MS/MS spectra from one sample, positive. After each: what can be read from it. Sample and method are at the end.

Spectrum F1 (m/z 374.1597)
# High (30-100%)
298.1435 [C18H20NO3+ loss of C2H4O3]	280.1330 [C18H18NO2+ loss of C2H6O4]	189.0782 [C11H11NO2+•]	120.0809 [C8H10N+]
# Mid (5-30%)
252.1382 [C17H18NO+ loss of C3H6O5]	91.0547 [C7H7+]	161.0835 [C10H11NO+•]	251.1307 [C17H17NO+•]	207.0890 [C11H13NO3+•]	161.0599 [C10H9O2+]	160.0756 [C10H10NO+]	179.0710 [C10H11O3+ loss of C10H13NO3]	265.1102	117.0697 [C9H9+]	235.1109	209.1326 [C16H17+ loss of C4H7NO6]
# Low (0-5%)
207.1166 [C16H15+ loss of C4H9NO6]	105.0701 [C8H9+]	263.1064	123.0804	270.1489	238.1226	177.0787	133.0649	188.0703	374.1590 [C20H24NO6+ (precursor)]	131.0851	151.0750	268.1322	255.1372	281.1171	262.1229	225.1267	137.0837	214.1231	192.0925
Call: Likely formula C20H23NO6 ([M+H]+, ion C20H24NO6+). Eluted at 2.4 min.

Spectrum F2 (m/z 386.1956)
# High (30-100%)
91.0547 [C7H7+]	386.1950 [C22H28NO5+ (precursor)]	120.0809 [C8H10N+]	368.1865 [C22H26NO4+ loss of H2O]	350.1752 [C22H24NO3+ loss of 2 H2O]
# Mid (5-30%)
95.0496 [C6H7O+]	161.0956 [C11H13O+]	99.0444 [C5H7O2+]	117.0699 [C9H9+]	216.1015 [C13H14NO2+ loss of C9H14O3]	310.1432	322.1794 [C18H26O5+•]	244.1325	264.1374	200.1069 [C13H14NO+ loss of C9H14O4]	146.0598 [C9H8NO+]	172.0758 [C11H10NO+]	332.1640 [C22H22NO2+ loss of 3 H2O]	292.1331 [C19H18NO2+ loss of C3H10O3]	326.1743	143.0855 [C11H11+]	231.1009	198.0911 [C13H12NO+ loss of C9H16O4]	105.0702 [C8H9+]	270.1490 [C17H20NO2+ loss of C5H8O3]	308.1630 [C17H24O5+•]	190.0865 [C11H12NO2+ loss of C11H16O3]	133.1005	185.0956 [C13H13O+]	175.1117 [C12H15O+]	282.1483	254.1173 [C16H16NO2+ loss of C6H12O3]	210.0915 [C14H12NO+ loss of C8H16O4]	212.1069 [C14H14NO+ loss of C8H14O4]	93.0704 [C7H9+]	135.0807 [C9H11O+]
Call: Composition C22H28NO5+; not identified further. Eluted at 2.5 min.

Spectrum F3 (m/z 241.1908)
# High (30-100%)
241.1909 [C13H25N2O2+ (precursor)]	100.1125 [C6H14N+ loss of C7H11NO2]	213.1960 [C12H25N2O+ loss of CO]	86.0970 [C5H12N+ loss of C8H13NO2]
# Mid (5-30%)
168.1745 [C11H22N+ loss of C2H3NO2]	128.1071 [C7H14NO+ loss of C6H11NO]	154.1588 [C10H20N+ loss of C3H5NO2]	86.0604 [C4H8NO+ loss of C9H17NO]	182.1542 [C11H20NO+ loss of C2H5NO]	114.0916 [C6H12NO+ loss of C7H13NO]
# Low (0-5%)
223.9096	58.0659 [C3H8N+ loss of C10H17NO2]
Call: Likely formula C13H24N2O2 ([M+H]+, ion C13H25N2O2+). Eluted at 2.4 min.
Candidates for C13H24N2O2 [M+H]+, with the chance of each: 1-methyl-3,6-bis(2-methylpropyl)piperazine-2,5-dione, CC(C)CC1NC(=O)C(CC(C)C)N(C)C1=O 0.35; CCC(C)C1NC(=O)C(CC(C)C)N(C)C1=O 0.05; CCC(C)C1C(=O)NC(CC(C)C)C(=O)N1C 0.05; something else 0.55

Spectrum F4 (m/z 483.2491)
# High (30-100%)
430.2007 [C27H28NO4+ loss of 2 H2O + NH3]	386.2108 [C26H28NO2+ loss of CH7NO4]	91.0548 [C7H7+]	412.1910 [C27H26NO3+ loss of H9NO3]
# Mid (5-30%)
120.0809 [C8H10N+]	105.0704 [C8H9+]	135.0807 [C9H11O+]	237.1278 [C17H17O+]	239.1430 [C17H19O+]	264.1380 [C18H18NO+]	265.1233 [C18H17O2+]	283.1328 [C18H19O3+]	280.1336 [C18H18NO2+]	179.0708 [C10H11O3+]	384.1967 [C26H26NO2+ loss of CH9NO4]	221.1335 [C17H17+]	137.0597 [C8H9O2+]	295.1581	448.2132 [C27H30NO5+ loss of H2O + NH3]	465.2386 [C27H33N2O5+ loss of H2O]	133.0647 [C9H9O+]	159.0804 [C11H11O+]	404.2228 [C26H30NO3+ loss of CH5NO3]	402.2050	81.0705 [C6H9+]	117.0699 [C9H9+]	143.0857 [C11H11+]	483.2526 [C27H35N2O6+ (precursor)]	146.0611 [C9H8NO+]	222.1030	109.0649 [C7H9O+]	321.1356	249.1295	209.1331 [C16H17+]	132.0827	174.0919 [C11H12NO+]
Call: Likely formula C27H31NO6 ([M+NH4]+, ion C27H35N2O6+). Eluted at 2.5 min.

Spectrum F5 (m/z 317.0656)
# High (30-100%)
299.0547 [C16H11O6+ loss of H2O]	281.0443 [C16H9O5+ loss of 2 H2O]	253.0492 [C15H9O4+ loss of CH2O2 + H2O]	197.0593 [C13H9O2+ loss of C3H4O5]	271.0605 [C15H11O5+ loss of CH2O2]
# Mid (5-30%)
225.0543 [C14H9O3+ loss of C2H4O4]	258.0516	169.0644 [C12H9O+ loss of C4H4O6]	255.0650 [C15H11O4+ loss of CH2O3]	243.0647	213.0540	181.0636	273.0765 [C15H13O5+ loss of CO2]	200.0462
# Low (0-5%)
141.0701 [C11H9+ loss of C5H4O7]	109.1014	84.9603	227.0685	270.9080	317.0659 [C16H13O7+ (precursor)]	65.0971	91.0548	115.0539	59.0546
Call: Composition C16H13O7+; not identified further. Eluted at 2.4 min.

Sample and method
Sample origin: Solanum tuberosum
Instrument: Orbitrap
Study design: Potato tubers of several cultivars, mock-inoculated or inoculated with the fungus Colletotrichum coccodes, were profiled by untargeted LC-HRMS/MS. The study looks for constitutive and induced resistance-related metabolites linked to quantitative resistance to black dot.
Extract: methanol with 1% acetic acid
Material: tuber skin (periderm)
